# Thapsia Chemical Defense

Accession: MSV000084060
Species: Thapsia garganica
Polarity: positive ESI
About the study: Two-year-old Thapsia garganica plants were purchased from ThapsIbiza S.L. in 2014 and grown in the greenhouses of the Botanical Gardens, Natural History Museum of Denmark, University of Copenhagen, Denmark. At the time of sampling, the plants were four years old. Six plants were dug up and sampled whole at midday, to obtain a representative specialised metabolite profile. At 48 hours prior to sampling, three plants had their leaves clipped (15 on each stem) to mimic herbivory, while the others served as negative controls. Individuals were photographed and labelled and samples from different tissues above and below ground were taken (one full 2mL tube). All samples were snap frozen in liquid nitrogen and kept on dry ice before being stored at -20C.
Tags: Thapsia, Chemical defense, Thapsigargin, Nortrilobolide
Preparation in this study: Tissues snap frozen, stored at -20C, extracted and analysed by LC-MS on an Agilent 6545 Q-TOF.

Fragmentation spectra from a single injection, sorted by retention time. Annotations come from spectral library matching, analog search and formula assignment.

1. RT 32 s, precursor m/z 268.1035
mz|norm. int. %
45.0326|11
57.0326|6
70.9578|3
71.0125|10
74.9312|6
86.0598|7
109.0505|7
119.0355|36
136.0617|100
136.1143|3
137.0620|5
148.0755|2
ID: Formula C10H13N5O4, ion [M+H]+. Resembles Adenosine (c1nc(N)c2ncn(C3OC(CO)C(O)C3O)c2n1) but not peak for peak; possibly an isomer. (Nucleosides, nucleotides, and analogues > Purine nucleosides).
Annotated peaks: 136.0617 C5H6N5+; 119.0355 C5H3N4+; 109.0505 C4H5N4+; 57.0326 C3H5O+

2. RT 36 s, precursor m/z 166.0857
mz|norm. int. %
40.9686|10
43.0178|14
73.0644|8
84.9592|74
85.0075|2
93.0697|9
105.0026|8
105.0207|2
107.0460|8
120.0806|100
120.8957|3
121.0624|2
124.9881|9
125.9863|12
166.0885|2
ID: [M+H]+ of C9H11NO2: Phenylalanine, NC(Cc1ccccc1)C(=O)O. Likely class: Carboxylic acids and derivatives. (p = 0.93).
Possible structures for C9H11NO2 [M+H]+ (probability): Phenylalanine, NC(Cc1ccccc1)C(=O)O: 0.93; none of these: 0.07
Annotated peaks: 120.0806 C8H10N+ phenylalanine immonium; 93.0697 C7H9+ from *Cc1ccccc1; 73.0644 C4H9O+ (loss of C5H3NO); 43.0178 C2H3O+

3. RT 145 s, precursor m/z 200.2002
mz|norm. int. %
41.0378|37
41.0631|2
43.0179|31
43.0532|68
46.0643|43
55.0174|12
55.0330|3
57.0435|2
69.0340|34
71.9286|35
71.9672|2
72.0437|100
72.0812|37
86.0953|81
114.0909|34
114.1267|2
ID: C12H26NO+; most likely C12H25NO as [M+H]+. No structure assigned. (p = 0.91).
Annotated peaks: 114.0909 C6H12NO+ (loss of C6H14); 86.0953 C5H12N+; 72.0812 C4H10N+; 72.0437 C3H6NO+; 69.0340 C4H5O+; 55.0174 C3H3O+; 46.0643 C2H8N+; 43.0532 C3H7+; 43.0179 C2H3O+; 41.0378 C3H5+
